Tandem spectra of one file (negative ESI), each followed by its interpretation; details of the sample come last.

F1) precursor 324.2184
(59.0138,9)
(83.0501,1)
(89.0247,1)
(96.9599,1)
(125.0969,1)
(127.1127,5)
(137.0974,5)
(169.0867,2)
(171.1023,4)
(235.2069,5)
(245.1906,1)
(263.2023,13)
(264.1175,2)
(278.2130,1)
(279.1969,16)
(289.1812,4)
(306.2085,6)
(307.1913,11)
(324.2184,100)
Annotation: The ion is C18H30NO4-. (p = 0.93). Collision energy 27.5.
Fragment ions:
- 59.0138: C2H3O2-
- 83.0501: C5H7O-
- 89.0247: C3H5O3-
- 125.0969: C8H13O-
- 127.1127: C8H15O-
- 137.0974: C9H13O-
- 169.0867: C9H13O3-
- 171.1023: C9H15O3-
- 235.2069: C16H27O- (C2H3NO3 lost)
- 245.1906: C17H25O- (CH5NO3 lost)
- 263.2023: C17H27O2- (CH3NO2 lost)
- 278.2130: C17H28NO2- (CH2O2 lost)
- 279.1969: C17H27O3- (CH3NO lost)
- 289.1812: C18H25O3- (H2O + NH3 lost)
- 306.2085: C18H28NO3- (H2O lost)
- 307.1913: C18H27O4- (NH3 lost)
- 324.2184: C18H30NO4- precursor

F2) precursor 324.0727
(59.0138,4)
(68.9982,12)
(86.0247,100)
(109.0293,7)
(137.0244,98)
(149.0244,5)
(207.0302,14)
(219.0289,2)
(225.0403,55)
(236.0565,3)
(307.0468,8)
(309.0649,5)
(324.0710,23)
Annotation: Ion C14H14NO8-, likely [M-H]- of C14H15NO8; structure open. (p = 0.91). Collision energy 27.5.
Fragment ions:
- 59.0138: C2H3O2-
- 68.9982: C3HO2-
- 86.0247: C3H4NO2-
- 109.0293: C6H5O2-
- 137.0244: C7H5O3-
- 149.0244: C8H5O3-
- 207.0302: C10H7O5-
- 225.0403: C10H9O6- (C4H5NO2 lost)
- 307.0468: C14H11O8- (NH3 lost)
- 324.0710: C14H14NO8- precursor

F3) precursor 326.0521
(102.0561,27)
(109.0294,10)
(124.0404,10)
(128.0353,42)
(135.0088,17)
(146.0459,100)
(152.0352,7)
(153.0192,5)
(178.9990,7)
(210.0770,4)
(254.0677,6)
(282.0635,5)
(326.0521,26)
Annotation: Ion C13H12NO9-, likely [M-H]- of C13H13NO9; structure open. Likely class: Carboxylic acids and derivatives. (p = 1.00). Collision energy 27.5.
Fragment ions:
- 109.0294: C6H5O2-
- 124.0404: C6H6NO2-
- 128.0353: C5H6NO3-
- 146.0459: C5H8NO4-
- 152.0352: C7H6NO3-
- 153.0192: C7H5O4-
- 210.0770: C10H12NO4-
- 254.0677: C11H12NO6- (C2O3 lost)
- 326.0521: C13H12NO9- precursor

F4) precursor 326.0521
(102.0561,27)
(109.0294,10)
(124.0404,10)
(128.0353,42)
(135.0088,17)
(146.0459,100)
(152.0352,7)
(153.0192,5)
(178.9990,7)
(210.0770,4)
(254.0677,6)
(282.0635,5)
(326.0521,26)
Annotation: Ion C13H12NO9-, likely [M-H]- of C13H13NO9; structure open. Likely class: Carboxylic acids and derivatives. (p = 1.00). Collision energy 27.5.
Fragment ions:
- 109.0294: C6H5O2-
- 124.0404: C6H6NO2-
- 128.0353: C5H6NO3-
- 146.0459: C5H8NO4-
- 152.0352: C7H6NO3-
- 153.0192: C7H5O4-
- 210.0770: C10H12NO4-
- 254.0677: C11H12NO6- (C2O3 lost)
- 326.0521: C13H12NO9- precursor

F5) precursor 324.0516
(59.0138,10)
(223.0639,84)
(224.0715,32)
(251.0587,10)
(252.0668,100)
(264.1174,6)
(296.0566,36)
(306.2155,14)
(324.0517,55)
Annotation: Ion formula probably C17H10NO6-. (p = 0.87). Collision energy 27.5.
Fragment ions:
- 223.0639: C14H9NO2-•
- 224.0715: C14H10NO2- (C3O4 lost)
- 252.0668: C15H10NO3- (C2O3 lost)
- 296.0566: C16H10NO5- (CO lost)
- 324.0517: C17H10NO6- precursor
Ranked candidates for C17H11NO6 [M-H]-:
- COC(=O)c1ccc(N2C(=O)c3ccc(C(=O)O)cc3C2=O)cc1 14%
- 5-[(3-formyl-2-oxochromen-4-yl)amino]-2-hydroxybenzoic acid, O=Cc1c(Nc2ccc(O)c(C(=O)O)c2)c2ccccc2oc1=O 8%
- not listed 78%

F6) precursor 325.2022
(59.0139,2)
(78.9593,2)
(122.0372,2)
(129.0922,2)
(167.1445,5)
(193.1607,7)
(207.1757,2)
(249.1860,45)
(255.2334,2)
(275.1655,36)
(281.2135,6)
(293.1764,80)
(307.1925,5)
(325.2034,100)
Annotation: The ion is C18H29O5-. (p = 1.00). Collision energy 27.5.
Fragment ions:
- 167.1445: C11H19O-
- 193.1607: C13H21O-
- 249.1860: C16H25O2- (C2H4O3 lost)
- 275.1655: C17H23O3- (CH6O2 lost)
- 281.2135: C17H29O3- (CO2 lost)
- 293.1764: C17H25O4- (CH4O lost)
- 307.1925: C18H27O4- (H2O lost)
- 325.2034: C18H29O5- precursor

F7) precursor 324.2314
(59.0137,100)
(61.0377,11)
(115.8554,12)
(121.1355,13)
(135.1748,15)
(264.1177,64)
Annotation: Not annotated. Collision energy 27.5.

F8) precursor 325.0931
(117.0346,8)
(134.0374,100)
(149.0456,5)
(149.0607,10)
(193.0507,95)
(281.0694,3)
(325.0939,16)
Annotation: Ion C15H17O8-, likely [M-H]- of C15H18O8; structure open. Likely class: Cinnamic acids and derivatives. (p = 1.00). Collision energy 27.5.
Fragment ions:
- 117.0346: C8H5O-
- 134.0374: C8H6O2-•
- 149.0456: C5H9O5-
- 149.0607: C9H9O2-
- 193.0507: C10H9O4-
- 325.0939: C15H17O8- precursor

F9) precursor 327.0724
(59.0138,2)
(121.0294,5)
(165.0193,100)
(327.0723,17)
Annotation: Ion C14H15O9-, likely [M-H]- of C14H16O9; structure open. Likely class: Organooxygen compounds. (p = 0.99). Collision energy 27.5.
Fragment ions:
- 121.0294: C7H5O2-
- 165.0193: C8H5O4-
- 327.0723: C14H15O9- precursor

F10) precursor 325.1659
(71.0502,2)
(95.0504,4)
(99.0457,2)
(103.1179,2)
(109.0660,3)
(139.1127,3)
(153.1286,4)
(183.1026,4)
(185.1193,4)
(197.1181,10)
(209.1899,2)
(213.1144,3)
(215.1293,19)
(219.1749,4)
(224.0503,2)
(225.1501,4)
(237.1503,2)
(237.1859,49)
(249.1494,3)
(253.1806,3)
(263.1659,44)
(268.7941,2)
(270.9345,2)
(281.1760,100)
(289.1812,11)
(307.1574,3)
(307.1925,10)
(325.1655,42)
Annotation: Ion C17H25O6-, likely [M-H]- of C17H26O6; structure open. (p = 0.92). Collision energy 27.5.
Fragment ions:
- 183.1026: C10H15O3-
- 197.1181: C11H17O3-
- 215.1293: C11H19O4-
- 237.1859: C15H25O2- (C2O4 lost)
- 263.1659: C16H23O3- (CH2O3 lost)
- 281.1760: C16H25O4- (CO2 lost)
- 325.1655: C17H25O6- precursor

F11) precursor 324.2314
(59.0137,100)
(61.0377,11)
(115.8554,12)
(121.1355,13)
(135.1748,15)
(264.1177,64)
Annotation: Unassigned. Collision energy 27.5.

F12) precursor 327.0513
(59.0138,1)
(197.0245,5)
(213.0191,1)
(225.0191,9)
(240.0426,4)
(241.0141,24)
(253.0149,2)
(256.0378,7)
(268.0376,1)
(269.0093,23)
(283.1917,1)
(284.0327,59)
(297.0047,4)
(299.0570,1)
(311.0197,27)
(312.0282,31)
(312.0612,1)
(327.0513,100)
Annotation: Ion C17H11O7-, likely [M-H]- of C17H12O7; structure open. (p = 0.99). Collision energy 27.5.
Fragment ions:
- 256.0378: C14H8O5-•
- 284.0327: C15H8O6-•
- 327.0513: C17H11O7- precursor
Ranked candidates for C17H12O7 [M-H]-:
- COc1cc2c(cc1O)oc1oc3cc(O)cc(OC)c3c(=O)c12 6%
- Bryaquinone, COC1=CC(=O)C(=O)c2oc3c(c21)COc1c-3ccc(OC)c1O 4%
- COC1=CC(=O)C(c2coc3cc(O)c(OC)cc3c2=O)=CC1=O 3%
- not listed 87%

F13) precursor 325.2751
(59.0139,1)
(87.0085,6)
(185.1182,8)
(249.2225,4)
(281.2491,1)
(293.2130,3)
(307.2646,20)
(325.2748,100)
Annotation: The ion is C20H37O3-. (p = 0.99). Collision energy 27.5.
Fragment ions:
- 87.0085: C3H3O3-
- 185.1182: C10H17O3-
- 249.2225: C17H29O- (C3H8O2 lost)
- 281.2491: C18H33O2- (C2H4O lost)
- 307.2646: C20H35O2- (H2O lost)
- 325.2748: C20H37O3- precursor

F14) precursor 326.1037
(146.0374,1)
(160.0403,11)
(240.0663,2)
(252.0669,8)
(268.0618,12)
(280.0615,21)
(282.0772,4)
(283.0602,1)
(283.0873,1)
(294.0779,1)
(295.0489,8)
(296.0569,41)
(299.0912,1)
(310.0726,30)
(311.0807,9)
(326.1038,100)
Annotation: The ion is C18H16NO5-. (p = 0.99). Collision energy 27.5.
Fragment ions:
- 160.0403: C9H6NO2-
- 240.0663: C14H10NO3- (C4H6O2 lost)
- 252.0669: C15H10NO3- (C3H6O2 lost)
- 268.0618: C15H10NO4- (C3H6O lost)
- 280.0615: C16H10NO4- (C2H6O lost)
- 282.0772: C16H12NO4- (C2H4O lost)
- 296.0569: C16H10NO5- (C2H6 lost)
- 310.0726: C17H12NO5- (CH4 lost)
- 311.0807: C17H13NO5-•
- 326.1038: C18H16NO5- precursor

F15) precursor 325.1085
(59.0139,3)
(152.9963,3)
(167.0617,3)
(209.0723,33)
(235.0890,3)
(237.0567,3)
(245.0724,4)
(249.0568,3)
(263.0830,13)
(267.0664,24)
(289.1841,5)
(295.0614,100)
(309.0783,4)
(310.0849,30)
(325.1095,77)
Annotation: Ion C19H17O5-, likely [M-H]- of C19H18O5; structure open. (p = 0.94). Collision energy 27.5.
Fragment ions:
- 267.0664: C16H11O4- (C3H6O lost)
- 295.0614: C17H11O5- (C2H6 lost)
- 310.0849: C18H14O5-•
- 325.1095: C19H17O5- precursor

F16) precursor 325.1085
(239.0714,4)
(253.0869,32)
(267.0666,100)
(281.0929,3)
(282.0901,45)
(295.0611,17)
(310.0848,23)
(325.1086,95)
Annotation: Ion C19H17O5-, likely [M-H]- of C19H18O5; structure open. (p = 1.00). Collision energy 27.5.
Fragment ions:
- 253.0869: C16H13O3- (C3H4O2 lost)
- 267.0666: C16H11O4- (C3H6O lost)
- 282.0901: C17H14O4-•
- 295.0611: C17H11O5- (C2H6 lost)
- 310.0848: C18H14O5-•
- 325.1086: C19H17O5- precursor
Ranked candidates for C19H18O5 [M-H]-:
- bipolaride B, COc1cc(C)c2c3c(c(O)c4c2c1C(=O)C4=O)C(C)(C)C(C)O3 26%
- COc1cc(-c2cc(OC)c3c(C)oc(C)c3c(=O)c2)ccc1O 9%
- COc1cc(-c2cc(C)c(-c3ccc(O)c(OC)c3)o2)ccc1O 4%
- COc1ccc(-c2cc(O)c3c(C)oc(C)c3c(=O)c2)cc1OC 3%
- not listed 58%

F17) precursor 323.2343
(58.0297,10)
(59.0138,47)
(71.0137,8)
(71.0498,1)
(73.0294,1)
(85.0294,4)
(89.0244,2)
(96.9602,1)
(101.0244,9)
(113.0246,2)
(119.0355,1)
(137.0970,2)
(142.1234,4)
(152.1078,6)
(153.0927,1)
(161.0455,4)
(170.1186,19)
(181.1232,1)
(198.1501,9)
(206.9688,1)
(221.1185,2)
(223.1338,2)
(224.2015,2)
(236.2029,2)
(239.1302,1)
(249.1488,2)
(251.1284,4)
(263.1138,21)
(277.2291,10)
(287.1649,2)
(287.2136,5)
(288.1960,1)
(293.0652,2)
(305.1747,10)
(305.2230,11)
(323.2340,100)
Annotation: The ion is C18H31N2O3-. (p = 0.91). Collision energy 27.5.
Fragment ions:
- 58.0297: C2H4NO-
- 59.0138: C2H3O2-
- 71.0137: C3H3O2-
- 85.0294: C4H5O2-
- 89.0244: C3H5O3-
- 101.0244: C4H5O3-
- 113.0246: C5H5O3-
- 137.0970: C9H13O-
- 142.1234: C8H16NO-
- 152.1078: C9H14NO-
- 170.1186: C9H16NO2-
- 198.1501: C11H20NO2-
- 221.1185: C13H17O3-
- 223.1338: C13H19O3-
- 249.1488: C15H21O3- (C3H10N2 lost)
- 277.2291: C17H29N2O- (CH2O2 lost)
- 287.2136: C18H27N2O- (2 H2O lost)
- 305.2230: C18H29N2O2- (H2O lost)
- 323.2340: C18H31N2O3- precursor

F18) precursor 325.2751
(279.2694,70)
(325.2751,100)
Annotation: The ion is C20H37O3-. Likely class: Fatty Acyls. (p = 1.00). Collision energy 27.5.
Fragment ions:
- 279.2694: C19H35O- (CH2O2 lost)
- 325.2751: C20H37O3- precursor

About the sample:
Organism listed for the study: Coptis chinensis
Acquired on: Q Exactive
Title: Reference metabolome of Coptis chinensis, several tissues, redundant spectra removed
